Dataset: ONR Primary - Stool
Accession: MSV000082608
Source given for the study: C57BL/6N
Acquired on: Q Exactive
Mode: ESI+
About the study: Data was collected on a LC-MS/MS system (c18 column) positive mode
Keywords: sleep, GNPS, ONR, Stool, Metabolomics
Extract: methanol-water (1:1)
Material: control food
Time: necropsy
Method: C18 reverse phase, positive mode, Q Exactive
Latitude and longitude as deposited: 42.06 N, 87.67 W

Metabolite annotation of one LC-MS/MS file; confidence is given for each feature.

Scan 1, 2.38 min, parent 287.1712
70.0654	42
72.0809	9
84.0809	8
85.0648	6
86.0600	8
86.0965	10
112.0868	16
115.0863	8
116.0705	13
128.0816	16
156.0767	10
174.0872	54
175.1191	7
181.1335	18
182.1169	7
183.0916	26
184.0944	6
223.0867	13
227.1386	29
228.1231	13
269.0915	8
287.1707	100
C12H23N4O4+; most likely C12H22N4O4 as [M+H]+. No structure assigned. Class: Carboxylic acids and derivatives. Estimated probability 0.96.
Peak assignments: 70.0654 = C4H8N+ | 72.0809 = C4H10N+ | 84.0809 = C5H10N+ | 85.0648 = C5H9O+ | 86.0600 = C4H8NO+ | 86.0965 = C5H12N+ | 112.0868 = C5H10N3+ loss of C7H13NO4 | 115.0863 = C5H11N2O+ loss of C7H12N2O3 | 116.0705 = C5H10NO2+ loss of C7H13N3O2 | 128.0816 = C5H10N3O+ loss of C7H13NO3 | 156.0767 = C6H10N3O2+ loss of C6H13NO2 | 174.0872 = C6H12N3O3+ loss of C6H11NO | 175.1191 = C6H15N4O2+ loss of C6H8O2 | 181.1335 = C10H17N2O+ loss of C2H6N2O3 | 182.1169 = C10H16NO2+ loss of C2H7N3O2 | 227.1386 = C11H19N2O3+ loss of CH4N2O | 228.1231 = C11H18NO4+ loss of CH5N3 | 287.1707 = precursor

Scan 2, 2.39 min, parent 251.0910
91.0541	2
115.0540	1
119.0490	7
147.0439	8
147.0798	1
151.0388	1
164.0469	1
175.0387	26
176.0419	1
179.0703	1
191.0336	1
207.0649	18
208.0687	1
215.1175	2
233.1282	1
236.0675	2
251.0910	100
Composition C13H15O5+; not identified further. Class: Cinnamic acids and derivatives. Estimated probability 1.00.
Peak assignments: 91.0541 = C7H7+ loss of C6H8O5 | 119.0490 = C8H7O+ loss of C5H8O4 | 147.0439 = C9H7O2+ loss of C4H8O3 | 175.0387 = C10H7O3+ loss of C3H8O2 | 207.0649 = C11H11O4+ loss of C2H4O | 251.0910 = precursor

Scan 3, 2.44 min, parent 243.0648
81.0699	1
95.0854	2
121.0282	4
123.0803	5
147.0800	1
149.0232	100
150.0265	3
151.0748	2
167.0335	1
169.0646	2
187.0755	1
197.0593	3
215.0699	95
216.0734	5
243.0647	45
Composition C14H11O4+; not identified further. Estimated probability 1.00.
Peak assignments: 149.0232 = C8H5O3+ loss of C6H6O | 215.0699 = C13H11O3+ loss of CO | 243.0647 = precursor

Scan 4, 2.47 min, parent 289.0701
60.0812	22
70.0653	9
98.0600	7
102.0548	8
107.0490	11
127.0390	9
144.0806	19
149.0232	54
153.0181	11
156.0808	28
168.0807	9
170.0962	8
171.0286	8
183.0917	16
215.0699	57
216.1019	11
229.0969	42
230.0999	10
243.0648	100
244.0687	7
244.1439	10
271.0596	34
C15H13O6+; most likely C15H12O6 as [M+H]+. No structure assigned. Estimated probability 0.94.
Candidates for C15H12O6 [M+H]+, with the chance of each: Dihydrokaempferol, O=C1c2c(O)cc(O)cc2OC(c2ccc(O)cc2)C1O (0.17) | Maesopsin, O=C1c2c(O)cc(O)cc2OC1(O)Cc1ccc(O)cc1 (0.06) | 3,3,5,7-tetrahydroxy-2-phenyl-2H-chromen-4-one, O=C1c2c(O)cc(O)cc2OC(c2ccccc2)C1(O)O (0.05) | not listed (0.72)
Peak assignments: 107.0490 = C7H7O+ loss of C8H6O5 | 127.0390 = C6H7O3+ loss of C9H6O3 | 149.0232 = C8H5O3+ loss of C7H8O3 | 153.0181 = C7H5O4+ loss of C8H8O2 | 171.0286 = C7H7O5+ loss of C8H6O | 215.0699 = C13H11O3+ loss of C2H2O3 | 243.0648 = C14H11O4+ loss of CH2O2 | 271.0596 = C15H11O5+ loss of H2O

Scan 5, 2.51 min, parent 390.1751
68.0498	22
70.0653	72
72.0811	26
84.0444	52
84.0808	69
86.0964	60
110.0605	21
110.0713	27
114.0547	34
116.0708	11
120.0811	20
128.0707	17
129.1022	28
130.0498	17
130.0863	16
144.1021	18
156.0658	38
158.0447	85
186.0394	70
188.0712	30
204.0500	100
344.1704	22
Ion formula probably C17H28NO9+. Estimated probability 0.52.
Peak assignments: 68.0498 = C4H6N+ | 70.0653 = C4H8N+ | 72.0811 = C4H10N+ | 84.0444 = C4H6NO+ | 84.0808 = C5H10N+ | 86.0964 = C5H12N+ | 110.0605 = C6H8NO+ | 114.0547 = C5H8NO2+ | 116.0708 = C5H10NO2+ | 120.0811 = C8H10N+ | 128.0707 = C6H10NO2+ | 130.0498 = C5H8NO3+ | 130.0863 = C6H12NO2+ | 144.1021 = C7H14NO2+ | 156.0658 = C7H10NO3+ | 158.0447 = C6H8NO4+ | 186.0394 = C7H8NO5+ | 188.0712 = C11H10NO2+ | 204.0500 = C7H10NO6+ loss of C10H18O3 | 344.1704 = C16H26NO7+ loss of CH2O2

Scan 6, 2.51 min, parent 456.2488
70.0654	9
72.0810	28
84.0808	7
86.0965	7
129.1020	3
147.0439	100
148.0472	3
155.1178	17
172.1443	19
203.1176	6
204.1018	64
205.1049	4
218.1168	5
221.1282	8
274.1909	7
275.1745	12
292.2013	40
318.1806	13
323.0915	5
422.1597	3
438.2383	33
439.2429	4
Composition C25H34N3O5+; not identified further. Estimated probability 0.92.
Peak assignments: 70.0654 = C4H8N+ | 72.0810 = C4H10N+ | 84.0808 = C5H10N+ | 86.0965 = C5H12N+ | 147.0439 = C9H7O2+ | 155.1178 = C8H15N2O+ | 172.1443 = C8H18N3O+ | 203.1176 = C12H15N2O+ | 204.1018 = C12H14NO2+ | 218.1168 = C13H16NO2+ | 221.1282 = C12H17N2O2+ | 274.1909 = C16H24N3O+ loss of C9H10O4 | 275.1745 = C16H23N2O2+ loss of C9H11NO3 | 292.2013 = C16H26N3O2+ loss of C9H8O3 | 318.1806 = C17H24N3O3+ loss of C8H10O2 | 438.2383 = C25H32N3O4+ loss of H2O

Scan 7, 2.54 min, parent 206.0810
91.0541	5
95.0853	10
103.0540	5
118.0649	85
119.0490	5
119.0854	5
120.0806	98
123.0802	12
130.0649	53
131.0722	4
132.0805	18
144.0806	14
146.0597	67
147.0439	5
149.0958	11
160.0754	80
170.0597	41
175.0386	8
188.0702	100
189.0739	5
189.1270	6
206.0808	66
Level 3: C11H11NO3 | [M+H]+ | Indolelactic acid or isomer | O=C(O)C(O)Cc1c[nH]c2ccccc12.
Peak assignments: 118.0649 = C8H8N+ loss of C3H4O3 | 130.0649 = C9H8N+ loss of C2H4O3 | 132.0805 = C9H10N+ loss of C2H2O3 | 144.0806 = C10H10N+ loss of CH2O3 | 146.0597 = C9H8NO+ loss of C2H4O2 | 160.0754 = C10H10NO+ loss of CH2O2 | 170.0597 = C11H8NO+ loss of 2 H2O | 188.0702 = C11H10NO2+ loss of H2O | 206.0808 = precursor

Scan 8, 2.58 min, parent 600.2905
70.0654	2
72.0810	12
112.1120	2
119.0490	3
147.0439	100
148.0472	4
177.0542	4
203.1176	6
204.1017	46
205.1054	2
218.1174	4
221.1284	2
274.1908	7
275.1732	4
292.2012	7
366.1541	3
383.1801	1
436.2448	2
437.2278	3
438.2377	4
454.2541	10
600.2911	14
C31H42N3O9+; most likely C31H41N3O9 as [M+H]+. No structure assigned. Estimated probability 0.99.
Peak assignments: 72.0810 = C4H10N+ | 147.0439 = C9H7O2+ | 203.1176 = C12H15N2O+ | 204.1017 = C12H14NO2+ | 218.1174 = C13H16NO2+ | 274.1908 = C16H24N3O+ | 292.2012 = C16H26N3O2+ | 454.2541 = C22H36N3O7+ loss of C9H6O2 | 600.2911 = precursor

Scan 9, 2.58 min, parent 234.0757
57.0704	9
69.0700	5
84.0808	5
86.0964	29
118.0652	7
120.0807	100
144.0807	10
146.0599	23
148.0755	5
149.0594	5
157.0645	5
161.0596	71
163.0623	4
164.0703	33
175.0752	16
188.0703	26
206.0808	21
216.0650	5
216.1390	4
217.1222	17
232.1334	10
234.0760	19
C12H12NO4+; most likely C12H11NO4 as [M+H]+. No structure assigned. Estimated probability 0.82.
Peak assignments: 118.0652 = C8H8N+ loss of C4H4O4 | 120.0807 = C8H10N+ loss of C4H2O4 | 144.0807 = C10H10N+ loss of C2H2O4 | 146.0599 = C9H8NO+ loss of C3H4O3 | 148.0755 = C9H10NO+ loss of C3H2O3 | 149.0594 = C9H9O2+ loss of C3H3NO2 | 157.0645 = C11H9O+ loss of CH3NO3 | 161.0596 = C10H9O2+ loss of C2H3NO2 | 164.0703 = C9H10NO2+ loss of C3H2O2 | 175.0752 = C11H11O2+ loss of CHNO2 | 188.0703 = C11H10NO2+ loss of CH2O2 | 206.0808 = C11H12NO3+ loss of CO | 216.0650 = C12H10NO3+ loss of H2O | 234.0760 = precursor

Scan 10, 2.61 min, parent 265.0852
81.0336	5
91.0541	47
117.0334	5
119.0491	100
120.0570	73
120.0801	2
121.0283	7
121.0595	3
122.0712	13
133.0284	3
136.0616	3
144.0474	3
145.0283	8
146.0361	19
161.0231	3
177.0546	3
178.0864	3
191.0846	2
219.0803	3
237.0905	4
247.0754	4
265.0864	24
Composition C17H13O3+; not identified further. Estimated probability 0.98.
Peak assignments: 81.0336 = C5H5O+ loss of C12H8O2 | 91.0541 = C7H7+ loss of C10H6O3 | 117.0334 = C8H5O+ loss of C9H8O2 | 119.0491 = C8H7O+ loss of C9H6O2 | 120.0570 = C8H8O+• | 121.0283 = C7H5O2+ loss of C10H8O | 145.0283 = C9H5O2+ loss of C8H8O | 146.0361 = C9H6O2+• | 237.0905 = C16H13O2+ loss of CO | 247.0754 = C17H11O2+ loss of H2O | 265.0864 = precursor

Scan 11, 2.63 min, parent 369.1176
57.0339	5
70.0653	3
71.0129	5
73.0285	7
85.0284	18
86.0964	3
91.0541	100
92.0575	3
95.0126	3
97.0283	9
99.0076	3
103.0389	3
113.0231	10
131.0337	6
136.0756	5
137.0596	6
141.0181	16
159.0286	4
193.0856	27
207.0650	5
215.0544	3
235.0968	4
Composition C17H21O9+; not identified further. Class: Organooxygen compounds. Estimated probability 0.98.
Peak assignments: 57.0339 = C3H5O+ | 71.0129 = C3H3O2+ | 73.0285 = C3H5O2+ | 85.0284 = C4H5O2+ | 91.0541 = C7H7+ | 97.0283 = C5H5O2+ | 113.0231 = C5H5O3+ | 131.0337 = C5H7O4+ | 137.0596 = C8H9O2+ | 141.0181 = C6H5O4+ | 193.0856 = C11H13O3+ loss of C6H8O6 | 207.0650 = C11H11O4+ loss of C6H10O5 | 235.0968 = C13H15O4+ loss of C4H6O5

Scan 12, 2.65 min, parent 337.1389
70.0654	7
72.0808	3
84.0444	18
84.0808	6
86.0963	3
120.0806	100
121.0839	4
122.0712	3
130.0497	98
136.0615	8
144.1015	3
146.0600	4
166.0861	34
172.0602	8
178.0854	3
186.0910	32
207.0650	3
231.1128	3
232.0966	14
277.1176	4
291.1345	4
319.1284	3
C16H21N2O6+; most likely C16H20N2O6 as [M+H]+. No structure assigned. Estimated probability 0.98.
Candidates for C16H20N2O6 [M+H]+, with the chance of each: CC(=O)NC(CCC(=O)NC(Cc1ccccc1)C(=O)O)C(=O)O (in silico) (0.19) | not listed (0.81)
Peak assignments: 70.0654 = C4H8N+ | 84.0444 = C4H6NO+ | 84.0808 = C5H10N+ | 120.0806 = C8H10N+ | 130.0497 = C5H8NO3+ | 166.0861 = C9H12NO2+ loss of C7H9NO4 | 172.0602 = C7H10NO4+ loss of C9H11NO2 | 186.0910 = C12H12NO+ loss of C4H9NO5 | 232.0966 = C13H14NO3+ loss of C3H7NO3 | 277.1176 = C14H17N2O4+ loss of C2H4O2 | 291.1345 = C15H19N2O4+ loss of CH2O2

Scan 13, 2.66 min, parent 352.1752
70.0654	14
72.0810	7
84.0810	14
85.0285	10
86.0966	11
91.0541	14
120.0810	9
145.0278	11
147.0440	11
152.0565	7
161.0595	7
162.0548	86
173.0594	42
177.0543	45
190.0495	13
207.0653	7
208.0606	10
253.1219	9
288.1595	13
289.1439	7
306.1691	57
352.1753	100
Composition C18H26NO6+; not identified further. Estimated probability 0.93.
Peak assignments: 70.0654 = C4H8N+ | 72.0810 = C4H10N+ | 84.0810 = C5H10N+ | 85.0285 = C4H5O2+ | 86.0966 = C5H12N+ | 91.0541 = C7H7+ | 120.0810 = C8H10N+ | 145.0278 = C9H5O2+ | 147.0440 = C9H7O2+ | 161.0595 = C10H9O2+ loss of C8H17NO4 | 162.0548 = C9H8NO2+ loss of C9H18O4 | 173.0594 = C11H9O2+ loss of C7H17NO4 | 177.0543 = C10H9O3+ loss of C8H17NO3 | 190.0495 = C10H8NO3+ loss of C8H18O3 | 207.0653 = C11H11O4+ loss of C7H15NO2 | 208.0606 = C10H10NO4+ loss of C8H16O2 | 253.1219 = C17H17O2+ loss of CH9NO4 | 288.1595 = C17H22NO3+ loss of CH2O2 + H2O | 289.1439 = C17H21O4+ loss of CH5NO2 | 306.1691 = C17H24NO4+ loss of CH2O2 | 352.1753 = precursor

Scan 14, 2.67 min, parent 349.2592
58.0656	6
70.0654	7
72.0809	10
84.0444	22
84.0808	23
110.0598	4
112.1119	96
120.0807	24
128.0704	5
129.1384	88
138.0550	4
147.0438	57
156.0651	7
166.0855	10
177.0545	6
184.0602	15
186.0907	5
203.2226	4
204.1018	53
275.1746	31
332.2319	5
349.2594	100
C19H33N4O2+; most likely C19H32N4O2 as [M+H]+. No structure assigned. Estimated probability 0.97.
Candidates for C19H32N4O2 [M+H]+, with the chance of each: NCCCNCCCCNCCCNC(=O)C=Cc1ccc(O)cc1 (in silico) (0.19) | NCCCNCCCCNCCCNC(=O)C=Cc1cccc(O)c1 (0.13) | not listed (0.68)
Peak assignments: 58.0656 = C3H8N+ | 70.0654 = C4H8N+ | 72.0809 = C4H10N+ | 84.0444 = C4H6NO+ | 84.0808 = C5H10N+ | 112.1119 = C7H14N+ | 120.0807 = C8H10N+ | 128.0704 = C6H10NO2+ | 129.1384 = C7H17N2+ | 138.0550 = C7H8NO2+ | 147.0438 = C9H7O2+ | 166.0855 = C9H12NO2+ loss of C10H21N3 | 186.0907 = C12H12NO+ loss of C7H21N3O | 203.2226 = C10H27N4+ loss of C9H6O2 | 204.1018 = C12H14NO2+ loss of C7H19N3 | 275.1746 = C16H23N2O2+ loss of C3H10N2 | 332.2319 = C19H30N3O2+ loss of NH3 | 349.2594 = precursor

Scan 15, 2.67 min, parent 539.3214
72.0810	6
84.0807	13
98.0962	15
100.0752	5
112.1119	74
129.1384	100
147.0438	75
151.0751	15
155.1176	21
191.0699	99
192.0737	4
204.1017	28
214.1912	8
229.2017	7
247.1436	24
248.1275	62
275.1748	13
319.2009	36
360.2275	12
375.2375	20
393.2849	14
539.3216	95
C30H43N4O5+; most likely C30H42N4O5 as [M+H]+. No structure assigned. Estimated probability 0.98.
Candidates for C30H42N4O5 [M+H]+, with the chance of each: COc1ccc(C=CC(=O)N2CCCCNCCCNC(c3ccc(O)cc3)CC(=O)NCCC2)cc1OC (in silico) (0.13) | not listed (0.87)
Peak assignments: 72.0810 = C4H10N+ | 84.0807 = C5H10N+ | 98.0962 = C6H12N+ | 100.0752 = C5H10NO+ | 112.1119 = C7H14N+ | 129.1384 = C7H17N2+ | 147.0438 = C9H7O2+ | 151.0751 = C9H11O2+ | 155.1176 = C8H15N2O+ | 191.0699 = C11H11O3+ | 204.1017 = C12H14NO2+ | 214.1912 = C11H24N3O+ | 229.2017 = C11H25N4O+ | 247.1436 = C14H19N2O2+ | 248.1275 = C14H18NO3+ | 275.1748 = C16H23N2O2+ | 319.2009 = C18H27N2O3+ | 360.2275 = C20H30N3O3+ loss of C10H13NO2 | 375.2375 = C20H31N4O3+ loss of C10H12O2 | 393.2849 = C21H37N4O3+ loss of C9H6O2 | 539.3216 = precursor

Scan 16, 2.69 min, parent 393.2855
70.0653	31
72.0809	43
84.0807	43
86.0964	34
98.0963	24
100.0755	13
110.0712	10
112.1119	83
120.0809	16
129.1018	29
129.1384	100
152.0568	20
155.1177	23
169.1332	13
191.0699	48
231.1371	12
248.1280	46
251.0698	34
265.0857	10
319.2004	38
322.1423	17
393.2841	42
C21H37N4O3+; most likely C21H36N4O3 as [M+H]+. No structure assigned. Estimated probability 0.90.
Candidates for C21H36N4O3 [M+H]+, with the chance of each: COc1ccc(C=CC(=O)NCCCNCCCCNCCCN)cc1OC (in silico) (0.15) | not listed (0.85)
Peak assignments: 70.0653 = C4H8N+ | 72.0809 = C4H10N+ | 84.0807 = C5H10N+ | 86.0964 = C5H12N+ | 98.0963 = C6H12N+ | 100.0755 = C5H10NO+ | 110.0712 = C5H8N3+ | 112.1119 = C7H14N+ | 120.0809 = C8H10N+ | 129.1018 = C6H13N2O+ | 129.1384 = C7H17N2+ | 155.1177 = C8H15N2O+ | 169.1332 = C9H17N2O+ | 191.0699 = C11H11O3+ | 231.1371 = C15H19O2+ loss of C6H18N4O | 248.1280 = C14H18NO3+ loss of C7H19N3 | 319.2004 = C18H27N2O3+ loss of C3H10N2 | 393.2841 = precursor

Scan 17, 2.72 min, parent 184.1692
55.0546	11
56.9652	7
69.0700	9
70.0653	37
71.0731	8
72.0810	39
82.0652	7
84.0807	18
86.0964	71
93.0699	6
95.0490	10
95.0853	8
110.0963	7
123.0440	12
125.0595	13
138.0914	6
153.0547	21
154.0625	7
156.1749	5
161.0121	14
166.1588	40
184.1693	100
Composition C11H22NO+; not identified further. Estimated probability 0.98.
Peak assignments: 55.0546 = C4H7+ loss of C7H15NO | 69.0700 = C5H9+ loss of C6H13NO | 70.0653 = C4H8N+ loss of C7H14O | 72.0810 = C4H10N+ loss of C7H12O | 82.0652 = C5H8N+ loss of C6H14O | 84.0807 = C5H10N+ loss of C6H12O | 86.0964 = C5H12N+ loss of C6H10O | 93.0699 = C7H9+ loss of C4H13NO | 95.0490 = C6H7O+ loss of C5H15N | 95.0853 = C7H11+ loss of C4H11NO | 110.0963 = C7H12N+ loss of C4H10O | 156.1749 = C10H22N+ loss of CO | 166.1588 = C11H20N+ loss of H2O | 184.1693 = precursor

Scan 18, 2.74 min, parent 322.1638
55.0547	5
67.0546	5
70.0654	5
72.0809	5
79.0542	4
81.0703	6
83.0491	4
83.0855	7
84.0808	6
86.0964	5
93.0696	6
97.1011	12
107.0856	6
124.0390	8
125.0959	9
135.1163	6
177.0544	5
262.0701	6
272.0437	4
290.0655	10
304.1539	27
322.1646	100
Composition C17H24NO5+; not identified further. Estimated probability 0.97.
Peak assignments: 55.0547 = C4H7+ | 67.0546 = C5H7+ | 70.0654 = C4H8N+ | 72.0809 = C4H10N+ | 79.0542 = C6H7+ | 81.0703 = C6H9+ | 83.0491 = C5H7O+ | 83.0855 = C6H11+ | 84.0808 = C5H10N+ | 86.0964 = C5H12N+ | 93.0696 = C7H9+ | 97.1011 = C7H13+ | 107.0856 = C8H11+ | 124.0390 = C6H6NO2+ loss of C11H18O3 | 125.0959 = C8H13O+ loss of C9H11NO4 | 135.1163 = C10H15+ loss of C7H9NO5 | 177.0544 = C10H9O3+ loss of C7H15NO2 | 304.1539 = C17H22NO4+ loss of H2O | 322.1646 = precursor

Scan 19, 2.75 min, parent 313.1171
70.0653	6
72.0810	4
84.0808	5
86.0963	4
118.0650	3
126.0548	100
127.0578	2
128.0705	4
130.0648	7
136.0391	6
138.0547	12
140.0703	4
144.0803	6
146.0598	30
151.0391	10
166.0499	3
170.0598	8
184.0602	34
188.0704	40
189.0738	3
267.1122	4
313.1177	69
C17H17N2O4+; most likely C17H16N2O4 as [M+H]+. No structure assigned. Estimated probability 0.99.
Candidates for C17H16N2O4 [M+H]+, with the chance of each: Calipyridone C, Cc1cc(O)cc(=O)n1C(Cc1c[nH]c2ccccc12)C(=O)O (0.50) | 2-(2,6-dihydroxyanilino)-3-(1H-indol-3-yl)propanoic acid, O=C(O)C(Cc1c[nH]c2ccccc12)Nc1c(O)cccc1O (0.03) | not listed (0.47)
Peak assignments: 70.0653 = C4H8N+ | 84.0808 = C5H10N+ | 126.0548 = C6H8NO2+ loss of C11H9NO2 | 130.0648 = C9H8N+ loss of C8H9NO4 | 136.0391 = C7H6NO2+ loss of C10H11NO2 | 138.0547 = C7H8NO2+ loss of C10H9NO2 | 144.0803 = C10H10N+ loss of C7H7NO4 | 146.0598 = C9H8NO+ loss of C8H9NO3 | 151.0391 = C8H7O3+ loss of C9H10N2O | 170.0598 = C11H8NO+ loss of C6H9NO3 | 184.0602 = C8H10NO4+ loss of C9H7N | 188.0704 = C11H10NO2+ loss of C6H7NO2 | 267.1122 = C16H15N2O2+ loss of CH2O2 | 313.1177 = precursor

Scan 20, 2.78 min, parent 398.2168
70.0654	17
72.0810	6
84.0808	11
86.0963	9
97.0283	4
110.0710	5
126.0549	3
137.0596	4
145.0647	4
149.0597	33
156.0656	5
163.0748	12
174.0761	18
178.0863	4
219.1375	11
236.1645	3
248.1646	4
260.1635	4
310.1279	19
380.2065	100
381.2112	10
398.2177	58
C20H32NO7+; most likely C20H31NO7 as [M+H]+. No structure assigned. Estimated probability 0.97.
Peak assignments: 70.0654 = C4H8N+ | 72.0810 = C4H10N+ | 84.0808 = C5H10N+ | 86.0963 = C5H12N+ | 137.0596 = C8H9O2+ | 149.0597 = C9H9O2+ | 156.0656 = C7H10NO3+ | 163.0748 = C10H11O2+ | 174.0761 = C7H12NO4+ | 219.1375 = C14H19O2+ loss of C6H13NO5 | 310.1279 = C15H20NO6+ loss of C5H12O | 380.2065 = C20H30NO6+ loss of H2O | 398.2177 = precursor

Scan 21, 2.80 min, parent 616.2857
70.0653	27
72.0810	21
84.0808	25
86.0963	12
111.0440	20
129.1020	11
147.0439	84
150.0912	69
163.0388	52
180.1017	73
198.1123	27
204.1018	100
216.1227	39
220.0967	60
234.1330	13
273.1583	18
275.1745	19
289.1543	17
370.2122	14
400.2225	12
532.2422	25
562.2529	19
C31H42N3O10+; most likely C31H41N3O10 as [M+H]+. No structure assigned. Estimated probability 0.92.
Candidates for C31H41N3O10 [M+H]+, with the chance of each: O=C(C=Cc1ccc(O)cc1)NCCCN(CCCCNCC(=O)C(O)C(O)C(O)CO)C(=O)C=Cc1ccc(O)c(O)c1 (in silico) (0.12) | not listed (0.88)
Peak assignments: 70.0653 = C4H8N+ | 72.0810 = C4H10N+ | 84.0808 = C5H10N+ | 86.0963 = C5H12N+ | 111.0440 = C6H7O2+ | 129.1020 = C6H13N2O+ | 147.0439 = C9H7O2+ | 150.0912 = C9H12NO+ | 163.0388 = C9H7O3+ | 180.1017 = C10H14NO2+ | 198.1123 = C10H16NO3+ | 204.1018 = C12H14NO2+ | 216.1227 = C10H18NO4+ | 220.0967 = C12H14NO3+ | 234.1330 = C10H20NO5+ | 275.1745 = C16H23N2O2+ | 289.1543 = C16H21N2O3+ | 370.2122 = C21H28N3O3+ | 400.2225 = C22H30N3O4+ | 532.2422 = C30H34N3O6+ loss of CH8O4 | 562.2529 = C31H36N3O7+ loss of 3 H2O

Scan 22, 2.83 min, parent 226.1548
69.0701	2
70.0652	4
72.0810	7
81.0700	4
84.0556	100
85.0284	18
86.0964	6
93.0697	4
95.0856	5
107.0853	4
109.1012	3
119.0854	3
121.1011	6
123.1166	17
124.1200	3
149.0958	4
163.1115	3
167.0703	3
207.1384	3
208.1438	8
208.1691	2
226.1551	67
Ion formula probably C11H20N3O2+. Estimated probability 0.84.
Peak assignments: 70.0652 = C4H8N+ loss of C7H12N2O2 | 72.0810 = C4H10N+ loss of C7H10N2O2 | 81.0700 = C6H9+ loss of C5H11N3O2 | 84.0556 = C3H6N3+ loss of C8H14O2 | 85.0284 = C4H5O2+ loss of C7H15N3 | 86.0964 = C5H12N+ loss of C6H8N2O2 | 95.0856 = C7H11+ loss of C4H9N3O2 | 107.0853 = C8H11+ loss of C3H9N3O2 | 121.1011 = C9H13+ loss of C2H7N3O2 | 123.1166 = C9H15+ loss of C2H5N3O2 | 149.0958 = C10H13O+ loss of CH7N3O | 208.1438 = C11H18N3O+ loss of H2O | 226.1551 = precursor

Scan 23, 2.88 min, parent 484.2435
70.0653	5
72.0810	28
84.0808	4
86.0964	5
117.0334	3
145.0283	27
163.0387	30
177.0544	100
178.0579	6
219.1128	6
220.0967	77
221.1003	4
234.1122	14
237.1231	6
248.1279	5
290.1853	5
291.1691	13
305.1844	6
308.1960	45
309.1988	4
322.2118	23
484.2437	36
Formula C26H33N3O6, ion [M+H]+. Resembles Caffeoyl,feruloyl-spermidine (COc1cc(C=CC(=O)NCCCCNCCCNC(=O)C=Cc2ccc(O)c(O)c2)ccc1O) but not peak for peak; possibly an isomer.
Peak assignments: 163.0387 = C9H7O3+ | 177.0544 = C10H9O3+ | 220.0967 = C12H14NO3+ | 248.1279 = C14H18NO3+ | 291.1691 = C16H23N2O3+ loss of C10H11NO3 | 308.1960 = C16H26N3O3+ loss of C10H8O3 | 322.2118 = C17H28N3O3+ loss of C9H6O3 | 484.2437 = precursor

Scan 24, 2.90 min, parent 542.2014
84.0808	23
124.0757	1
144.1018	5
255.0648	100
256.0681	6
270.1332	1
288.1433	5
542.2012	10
Composition C28H32NO10+; not identified further. Estimated probability 0.99.
Peak assignments: 84.0808 = C5H10N+ | 144.1018 = C7H14NO2+ | 255.0648 = C15H11O4+ | 288.1433 = C13H22NO6+ | 542.2012 = precursor

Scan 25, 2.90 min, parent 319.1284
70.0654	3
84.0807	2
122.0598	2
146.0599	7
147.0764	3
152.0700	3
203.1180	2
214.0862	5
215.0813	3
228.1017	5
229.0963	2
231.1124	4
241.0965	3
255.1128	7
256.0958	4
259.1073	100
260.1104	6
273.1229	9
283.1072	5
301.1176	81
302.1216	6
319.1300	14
Composition C16H19N2O5+; not identified further. Estimated probability 0.99.
Peak assignments: 146.0599 = C9H8NO+ loss of C7H11NO4 | 214.0862 = C13H12NO2+ loss of C3H7NO3 | 228.1017 = C14H14NO2+ loss of C2H5NO3 | 231.1124 = C13H15N2O2+ loss of C3H4O3 | 255.1128 = C15H15N2O2+ loss of CH2O2 + H2O | 256.0958 = C15H14NO3+ loss of CH5NO2 | 259.1073 = C14H15N2O3+ loss of C2H4O2 | 273.1229 = C15H17N2O3+ loss of CH2O2 | 283.1072 = C16H15N2O3+ loss of 2 H2O | 301.1176 = C16H17N2O4+ loss of H2O | 319.1300 = precursor
